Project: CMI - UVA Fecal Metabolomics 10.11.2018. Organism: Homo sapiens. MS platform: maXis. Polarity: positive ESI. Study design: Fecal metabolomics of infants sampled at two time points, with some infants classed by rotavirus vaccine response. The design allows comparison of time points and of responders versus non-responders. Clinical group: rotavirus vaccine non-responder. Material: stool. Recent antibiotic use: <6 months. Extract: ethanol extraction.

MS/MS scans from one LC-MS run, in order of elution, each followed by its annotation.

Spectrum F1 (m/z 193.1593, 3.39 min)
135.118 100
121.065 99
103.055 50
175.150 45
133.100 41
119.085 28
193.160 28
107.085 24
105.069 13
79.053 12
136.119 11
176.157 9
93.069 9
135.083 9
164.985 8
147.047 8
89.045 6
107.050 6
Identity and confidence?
Ion formula C13H21O+; adduct and structure open.
Peak assignments: 103.055 = C8H7+ (C5H14O lost); 107.050 = C7H7O+ (C6H14 lost); 107.085 = C8H11+ (C5H10O lost); 119.085 = C9H11+ (C4H10O lost); 121.065 = C8H9O+ (C5H12 lost); 135.118 = C10H15+ (C3H6O lost); 193.160 = C13H21O+ (precursor)
Ranked candidates for C13H20O [M+H]+: Ionone, CC(=O)C=CC1C(C)=CCCC1(C)C: 25%; beta-ionone, CC(=O)C=CC1=C(C)CCCC1(C)C: 13%; pseudoionone, CC(=O)C=CC=C(C)CCC=C(C)C: 8%; CC(=O)CCC1=C(C)C=CCC1(C)C: 3%; other: 51%

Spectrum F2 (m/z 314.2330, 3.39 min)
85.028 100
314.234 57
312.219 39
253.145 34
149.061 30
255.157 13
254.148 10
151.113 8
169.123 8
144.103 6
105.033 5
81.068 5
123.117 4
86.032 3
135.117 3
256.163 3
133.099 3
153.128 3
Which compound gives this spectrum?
Ion formula C17H32NO4+; adduct and structure open. Class: Fatty Acyls.
Peak assignments: 85.028 = C4H5O2+; 105.033 = C7H5O+; 144.103 = C7H14NO2+ (C10H18O2 lost); 149.061 = C9H9O2+ (C8H23NO2 lost); 151.113 = C10H15O+ (C7H17NO3 lost); 169.123 = C10H17O2+ (C7H15NO2 lost); 314.234 = C17H32NO4+ (precursor)

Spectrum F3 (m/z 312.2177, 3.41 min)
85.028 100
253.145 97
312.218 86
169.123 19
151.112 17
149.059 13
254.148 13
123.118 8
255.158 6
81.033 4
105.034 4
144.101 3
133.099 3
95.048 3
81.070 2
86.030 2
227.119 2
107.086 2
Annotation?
Lipid: CAR 10:2 (C17H29NO4, [M+H]+).
Peak assignments: 85.028 = C4H5O2+; 123.118 = C9H15+ (C8H15NO4 lost); 149.059 = C9H9O2+ (C8H21NO2 lost); 151.112 = C10H15O+ (C7H15NO3 lost); 169.123 = C10H17O2+ (C7H13NO2 lost); 253.145 = C14H21O4+ (C3H9N lost); 255.158 = C14H23O4+ (C3H7N lost); 312.218 = C17H30NO4+ (precursor)

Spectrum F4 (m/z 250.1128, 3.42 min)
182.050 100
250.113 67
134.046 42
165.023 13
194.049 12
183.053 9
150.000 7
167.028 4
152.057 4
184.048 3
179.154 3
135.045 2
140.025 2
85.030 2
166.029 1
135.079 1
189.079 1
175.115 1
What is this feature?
Ion C11H16N5S+, likely [M+H]+ of C11H15N5S; structure open. Class: Imidazopyrimidines.
Peak assignments: 134.046 = C5H4N5+ (C6H12S lost); 165.023 = C6H5N4S+ (C5H11N lost); 182.050 = C6H8N5S+ (C5H8 lost); 194.049 = C7H8N5S+ (C4H8 lost); 250.113 = C11H16N5S+ (precursor)
Ranked candidates for C11H15N5S [M+H]+: N-(3-methylbut-2-enyl)-2-methylsulfanyl-7H-purin-6-amine, CSc1nc(NCC=C(C)C)c2[nH]cnc2n1: 34%; other: 66%

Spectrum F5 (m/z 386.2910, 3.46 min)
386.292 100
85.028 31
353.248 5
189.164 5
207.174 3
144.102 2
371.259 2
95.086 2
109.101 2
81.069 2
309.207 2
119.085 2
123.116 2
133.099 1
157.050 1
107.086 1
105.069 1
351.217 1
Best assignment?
Level 3: CAR 14:1;O | C21H39NO5 | [M+H]+.
Peak assignments: 85.028 = C4H5O2+; 95.086 = C7H11+; 107.086 = C8H11+; 109.101 = C8H13+; 119.085 = C9H11+; 123.116 = C9H15+; 144.102 = C7H14NO2+; 157.050 = C7H9O4+; 189.164 = C14H21+ (C7H19NO5 lost); 207.174 = C14H23O+ (C7H17NO4 lost); 309.207 = C18H29O4+ (C3H11NO lost); 386.292 = C21H40NO5+ (precursor)

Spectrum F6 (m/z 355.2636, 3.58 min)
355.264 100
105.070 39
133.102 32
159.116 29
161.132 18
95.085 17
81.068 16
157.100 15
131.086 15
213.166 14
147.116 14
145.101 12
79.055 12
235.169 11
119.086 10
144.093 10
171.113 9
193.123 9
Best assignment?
Ion formula C24H35O2+; adduct and structure open.
Peak assignments: 79.055 = C6H7+; 95.085 = C7H11+; 105.070 = C8H9+; 119.086 = C9H11+; 131.086 = C10H11+; 133.102 = C10H13+; 144.093 = C11H12+•; 145.101 = C11H13+; 147.116 = C11H15+; 157.100 = C12H13+ (C12H22O2 lost); 161.132 = C12H17+ (C12H18O2 lost); 193.123 = C12H17O2+ (C12H18 lost); 235.169 = C15H23O2+ (C9H12 lost); 355.264 = C24H35O2+ (precursor)

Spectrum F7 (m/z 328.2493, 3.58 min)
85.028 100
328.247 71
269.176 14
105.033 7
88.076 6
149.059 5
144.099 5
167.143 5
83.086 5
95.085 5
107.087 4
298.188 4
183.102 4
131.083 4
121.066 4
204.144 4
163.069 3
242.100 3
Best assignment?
Ion formula C18H34NO4+; adduct and structure open.
Peak assignments: 83.086 = C6H11+; 85.028 = C4H5O2+; 88.076 = C4H10NO+; 95.085 = C7H11+; 167.143 = C11H19O+ (C7H15NO3 lost); 269.176 = C15H25O4+ (C3H9N lost); 328.247 = C18H34NO4+ (precursor)

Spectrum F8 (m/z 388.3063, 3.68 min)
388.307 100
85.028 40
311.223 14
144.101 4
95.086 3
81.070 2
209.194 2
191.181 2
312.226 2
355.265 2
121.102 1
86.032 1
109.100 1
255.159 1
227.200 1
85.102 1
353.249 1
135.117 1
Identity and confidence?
Fragments are those of a acylcarnitine. Mass fits CAR 14:0;O, C21H41NO5, as [M+H]+.
Peak assignments: 81.070 = C6H9+; 85.028 = C4H5O2+; 95.086 = C7H11+; 311.223 = C18H31O4+ (C3H11NO lost); 388.307 = C21H42NO5+ (precursor)

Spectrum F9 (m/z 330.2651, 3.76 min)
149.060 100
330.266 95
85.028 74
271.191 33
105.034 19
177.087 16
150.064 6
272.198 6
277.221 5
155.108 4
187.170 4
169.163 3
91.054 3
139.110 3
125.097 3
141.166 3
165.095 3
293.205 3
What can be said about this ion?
Ion formula C18H36NO4+; adduct and structure open. Class: Fatty Acyls.
Peak assignments: 85.028 = C4H5O2+; 105.034 = C7H5O+; 149.060 = C9H9O2+ (C9H27NO2 lost); 271.191 = C15H27O4+ (C3H9N lost); 330.266 = C18H36NO4+ (precursor)

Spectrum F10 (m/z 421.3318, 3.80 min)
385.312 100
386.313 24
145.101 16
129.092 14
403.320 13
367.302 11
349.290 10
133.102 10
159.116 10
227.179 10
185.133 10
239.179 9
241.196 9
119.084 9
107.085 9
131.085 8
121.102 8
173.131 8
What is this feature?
Ion formula C26H45O4+; adduct and structure open.
Peak assignments: 107.085 = C8H11+; 121.102 = C9H13+; 129.092 = C7H13O2+; 131.085 = C10H11+; 133.102 = C10H13+; 145.101 = C11H13+; 159.116 = C12H15+; 185.133 = C14H17+; 349.290 = C26H37+ (H8O4 lost); 385.312 = C26H41O2+ (2 H2O lost); 403.320 = C26H43O3+ (H2O lost)

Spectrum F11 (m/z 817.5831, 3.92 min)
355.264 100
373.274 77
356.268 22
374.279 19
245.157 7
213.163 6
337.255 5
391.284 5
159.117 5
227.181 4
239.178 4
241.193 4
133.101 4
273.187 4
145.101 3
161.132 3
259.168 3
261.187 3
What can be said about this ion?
Ion formula C48H81O10+; adduct and structure open. Class: Steroids and steroid derivatives.
Peak assignments: 159.117 = C12H15+; 355.264 = C24H35O2+; 373.274 = C24H37O3+; 391.284 = C24H39O4+
Ranked candidates for C24H40O5 [2M+H]+: cholic acid, CC(CCC(=O)O)C1CCC2C3C(O)CC4CC(O)CCC4(C)C3CC(O)C12C: 30%; other: 70%

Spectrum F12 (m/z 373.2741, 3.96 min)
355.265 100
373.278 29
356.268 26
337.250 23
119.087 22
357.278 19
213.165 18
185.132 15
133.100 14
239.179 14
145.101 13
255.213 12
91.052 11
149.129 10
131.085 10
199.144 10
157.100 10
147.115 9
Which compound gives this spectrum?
Ion formula C24H37O3+; adduct and structure open.
Peak assignments: 119.087 = C9H11+; 145.101 = C11H13+; 185.132 = C14H17+ (C10H20O3 lost); 239.179 = C18H23+ (C6H14O3 lost); 355.265 = C24H35O2+ (H2O lost); 373.278 = C24H37O3+ (precursor)

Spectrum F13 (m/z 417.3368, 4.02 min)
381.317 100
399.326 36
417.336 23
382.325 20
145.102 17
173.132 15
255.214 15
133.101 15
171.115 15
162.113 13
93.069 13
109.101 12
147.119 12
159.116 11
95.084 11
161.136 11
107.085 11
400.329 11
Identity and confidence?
Ion formula C27H45O3+; adduct and structure open. Class: Steroids and steroid derivatives.
Peak assignments: 107.085 = C8H11+; 109.101 = C8H13+; 133.101 = C10H13+; 145.102 = C11H13+; 159.116 = C12H15+; 173.132 = C13H17+; 381.317 = C27H41O+ (2 H2O lost); 399.326 = C27H43O2+ (H2O lost); 417.336 = C27H45O3+ (precursor)
Ranked candidates: Calcitriol, C=C1C(=CC=C2CCCC3(C)C2CCC3C(C)CCCC(C)(C)O)CC(O)CC1O as [M+H]+: 25%; Secalciferol, C=C1CCC(O)CC1=CC=C1CCCC2(C)C1CCC2C(C)CCC(O)C(C)(C)O as [M+H]+: 8%; 5beta-Bufol, CC(CCCC(C)(O)CO)C1CCC2C3C(O)CC4CC(O)CCC4(C)C3CC(O)C12C as [M+H-2H2O]+: 3%; other: 64%

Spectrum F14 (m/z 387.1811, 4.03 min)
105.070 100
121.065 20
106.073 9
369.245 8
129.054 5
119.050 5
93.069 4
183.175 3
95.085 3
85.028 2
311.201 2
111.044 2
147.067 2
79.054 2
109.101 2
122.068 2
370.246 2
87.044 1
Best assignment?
Ion C22H27O6+, likely [M+H]+ of C22H26O6; structure open.
Peak assignments: 105.070 = C8H9+; 119.050 = C8H7O+; 121.065 = C8H9O+; 129.054 = C6H9O3+
Ranked candidates for C22H26O6 [M+H]+: Cc1ccc(C2OC3COC(c4ccc(C)cc4)OC3C(C(O)CO)O2)cc1: 51%; Cc1ccc(C2OCC(C3OC(c4ccc(C)cc4)OC3C(O)CO)O2)cc1: 5%; Cc1ccc(C2OCC(C(O)C(O)C3COC(c4ccc(C)cc4)O3)O2)cc1: 4%; other: 40%

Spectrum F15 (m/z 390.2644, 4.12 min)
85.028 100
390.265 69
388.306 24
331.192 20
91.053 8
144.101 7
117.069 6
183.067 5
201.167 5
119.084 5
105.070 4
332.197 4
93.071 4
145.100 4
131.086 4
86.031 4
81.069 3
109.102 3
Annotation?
Ion formula C23H36NO4+; adduct and structure open. Class: Fatty Acyls.
Peak assignments: 85.028 = C4H5O2+; 105.070 = C8H9+; 117.069 = C9H9+; 144.101 = C7H14NO2+; 331.192 = C20H27O4+ (C3H9N lost); 390.265 = C23H36NO4+ (precursor)

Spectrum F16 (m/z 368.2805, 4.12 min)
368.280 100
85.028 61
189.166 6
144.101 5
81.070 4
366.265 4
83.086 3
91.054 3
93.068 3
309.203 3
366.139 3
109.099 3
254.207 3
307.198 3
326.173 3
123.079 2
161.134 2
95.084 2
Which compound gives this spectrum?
Ion formula C21H38NO4+; adduct and structure open.
Peak assignments: 81.070 = C6H9+; 83.086 = C6H11+; 85.028 = C4H5O2+; 91.054 = C7H7+; 144.101 = C7H14NO2+; 368.280 = C21H38NO4+ (precursor)

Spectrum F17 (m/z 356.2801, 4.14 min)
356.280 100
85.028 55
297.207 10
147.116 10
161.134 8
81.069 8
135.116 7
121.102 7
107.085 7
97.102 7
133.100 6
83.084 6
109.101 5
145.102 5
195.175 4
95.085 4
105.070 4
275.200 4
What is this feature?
Level 3: CAR 13:1 | C20H37NO4 | [M+H]+.
Peak assignments: 81.069 = C6H9+; 85.028 = C4H5O2+; 97.102 = C7H13+; 105.070 = C8H9+; 107.085 = C8H11+; 109.101 = C8H13+; 121.102 = C9H13+; 135.116 = C10H15+; 145.102 = C11H13+; 147.116 = C11H15+; 161.134 = C12H17+ (C8H21NO4 lost); 195.175 = C13H23O+ (C7H15NO3 lost); 275.200 = C18H27O2+ (C2H11NO2 lost); 297.207 = C17H29O4+ (C3H9N lost); 356.280 = C20H38NO4+ (precursor)

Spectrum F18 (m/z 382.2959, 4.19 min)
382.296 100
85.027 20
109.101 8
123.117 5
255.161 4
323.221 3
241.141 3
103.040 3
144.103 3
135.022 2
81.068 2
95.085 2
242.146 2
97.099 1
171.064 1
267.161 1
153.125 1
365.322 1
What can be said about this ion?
acylcarnitine; CAR 15:2; C22H39NO4; [M+H]+.
Peak assignments: 109.101 = C8H13+; 123.117 = C9H15+; 171.064 = C8H11O4+; 323.221 = C19H31O4+ (C3H9N lost); 382.296 = C22H40NO4+ (precursor)

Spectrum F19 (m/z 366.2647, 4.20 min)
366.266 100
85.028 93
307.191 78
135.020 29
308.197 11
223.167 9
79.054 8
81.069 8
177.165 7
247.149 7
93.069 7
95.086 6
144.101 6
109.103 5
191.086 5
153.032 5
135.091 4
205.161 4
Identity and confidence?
CAR 14:3, C21H35NO4, [M+H]+; acylcarnitine by its class-specific fragments.
Peak assignments: 79.054 = C6H7+; 81.069 = C6H9+; 85.028 = C4H5O2+; 93.069 = C7H9+; 95.086 = C7H11+; 144.101 = C7H14NO2+; 191.086 = C15H11+ (C6H25NO4 lost); 307.191 = C18H27O4+ (C3H9N lost); 366.266 = C21H36NO4+ (precursor)

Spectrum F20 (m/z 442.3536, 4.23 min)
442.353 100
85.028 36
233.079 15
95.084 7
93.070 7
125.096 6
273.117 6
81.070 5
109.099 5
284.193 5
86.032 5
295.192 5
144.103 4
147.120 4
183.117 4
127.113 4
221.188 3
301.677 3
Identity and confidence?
Lipid: CAR 18:1;O (C25H47NO5, [M+H]+).
Peak assignments: 81.070 = C6H9+; 85.028 = C4H5O2+; 93.070 = C7H9+; 125.096 = C8H13O+; 144.103 = C7H14NO2+; 183.117 = C14H15+; 442.353 = C25H48NO5+ (precursor)

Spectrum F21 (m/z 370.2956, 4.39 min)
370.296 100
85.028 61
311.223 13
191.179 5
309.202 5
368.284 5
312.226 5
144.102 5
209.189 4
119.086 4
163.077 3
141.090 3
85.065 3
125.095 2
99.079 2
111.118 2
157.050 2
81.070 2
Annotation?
CAR 14:1, C21H39NO4, [M+H]+; acylcarnitine by its class-specific fragments. Double-bond position and branching are not determined.
Peak assignments: 85.028 = C4H5O2+; 85.065 = C5H9O+; 119.086 = C9H11+; 144.102 = C7H14NO2+; 191.179 = C14H23+ (C7H17NO4 lost); 311.223 = C18H31O4+ (C3H9N lost); 370.296 = C21H40NO4+ (precursor)

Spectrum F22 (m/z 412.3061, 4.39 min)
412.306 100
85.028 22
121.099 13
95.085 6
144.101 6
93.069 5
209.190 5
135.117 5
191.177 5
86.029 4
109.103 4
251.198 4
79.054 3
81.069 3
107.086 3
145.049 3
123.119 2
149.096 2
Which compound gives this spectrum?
Lipid: CAR 16:2;O (C23H41NO5, [M+H]+).
Peak assignments: 79.054 = C6H7+; 81.069 = C6H9+; 85.028 = C4H5O2+; 95.085 = C7H11+; 107.086 = C8H11+; 135.117 = C10H15+; 149.096 = C10H13O+; 209.190 = C14H25O+; 412.306 = C23H42NO5+ (precursor)

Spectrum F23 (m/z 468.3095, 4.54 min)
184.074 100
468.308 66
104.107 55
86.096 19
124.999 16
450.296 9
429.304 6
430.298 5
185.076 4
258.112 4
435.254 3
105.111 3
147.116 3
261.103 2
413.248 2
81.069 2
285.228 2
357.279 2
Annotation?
LPC 14:0, C22H46NO7P, [M+H]+; lysophosphatidylcholine by its class-specific fragments.
Peak assignments: 86.096 = C5H12N+; 104.107 = C5H14NO+; 124.999 = C2H6O4P+; 184.074 = C5H15NO4P+; 468.308 = C22H47NO7P+ (precursor)

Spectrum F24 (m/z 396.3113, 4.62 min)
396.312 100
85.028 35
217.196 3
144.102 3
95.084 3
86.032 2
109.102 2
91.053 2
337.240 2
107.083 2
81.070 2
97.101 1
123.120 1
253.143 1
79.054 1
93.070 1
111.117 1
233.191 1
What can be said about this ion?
Ion formula C23H42NO4+; adduct and structure open. Class: Fatty Acyls.
Peak assignments: 81.070 = C6H9+; 85.028 = C4H5O2+; 97.101 = C7H13+; 109.102 = C8H13+; 144.102 = C7H14NO2+; 396.312 = C23H42NO4+ (precursor)

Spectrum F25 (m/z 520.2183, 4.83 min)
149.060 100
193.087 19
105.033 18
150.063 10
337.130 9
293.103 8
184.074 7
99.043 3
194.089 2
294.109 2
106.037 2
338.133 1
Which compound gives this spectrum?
Ion C26H34NO10+, likely [M+NH4]+ of C26H30O10; structure open. Class: Benzene and substituted derivatives.
Peak assignments: 105.033 = C7H5O+; 149.060 = C9H9O2+; 293.103 = C15H17O6+; 337.130 = C17H21O7+ (C9H13NO3 lost)
Ranked candidates for C26H30O10 [M+NH4]+: O=C(CCC(=O)OCCOCCOC(=O)c1ccccc1)OCCOCCOC(=O)c1ccccc1 (in silico): 23%; other: 77%

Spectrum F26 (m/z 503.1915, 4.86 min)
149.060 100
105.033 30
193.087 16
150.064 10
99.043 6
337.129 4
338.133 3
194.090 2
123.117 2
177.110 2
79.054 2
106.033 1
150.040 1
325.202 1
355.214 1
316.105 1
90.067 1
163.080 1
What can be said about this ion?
Ion C26H31O10+, likely [M+H]+ of C26H30O10; structure open. Class: Benzene and substituted derivatives.
Peak assignments: 99.043 = C5H7O2+; 105.033 = C7H5O+; 149.060 = C9H9O2+; 193.087 = C11H13O3+
Ranked candidates for C26H30O10 [M+H]+: O=C(CCC(=O)OCCOCCOC(=O)c1ccccc1)OCCOCCOC(=O)c1ccccc1 (in silico): 22%; other: 78%

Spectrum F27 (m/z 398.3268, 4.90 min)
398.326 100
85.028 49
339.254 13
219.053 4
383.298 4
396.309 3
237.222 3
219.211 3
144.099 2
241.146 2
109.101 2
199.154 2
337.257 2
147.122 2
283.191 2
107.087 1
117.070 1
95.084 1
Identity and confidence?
Ion C23H44NO4+, likely [M]+ of C23H44NO4; structure open.
Peak assignments: 85.028 = C4H5O2+; 219.211 = C16H27+ (C7H17NO4 lost); 237.222 = C16H29O+ (C7H15NO3 lost); 339.254 = C20H35O4+ (C3H9N lost); 398.326 = C23H44NO4+ (precursor)

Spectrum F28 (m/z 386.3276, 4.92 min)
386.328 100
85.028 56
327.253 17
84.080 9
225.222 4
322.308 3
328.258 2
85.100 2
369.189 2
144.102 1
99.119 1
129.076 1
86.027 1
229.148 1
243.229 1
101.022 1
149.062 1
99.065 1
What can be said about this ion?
[M+H]+ of CAR 15:0, C22H43NO4 (rule-based lipid annotation).
Peak assignments: 84.080 = C5H10N+; 85.028 = C4H5O2+; 225.222 = C15H29O+ (C7H15NO3 lost); 327.253 = C19H35O4+ (C3H9N lost); 386.328 = C22H44NO4+ (precursor)

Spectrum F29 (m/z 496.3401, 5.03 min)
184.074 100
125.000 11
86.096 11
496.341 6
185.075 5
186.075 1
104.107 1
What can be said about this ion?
Ion formula C24H51NO7P+; adduct and structure open. Class: Glycerophospholipids.
Peak assignments: 86.096 = C5H12N+; 125.000 = C2H6O4P+; 184.074 = C5H15NO4P+; 496.341 = C24H51NO7P+ (precursor)
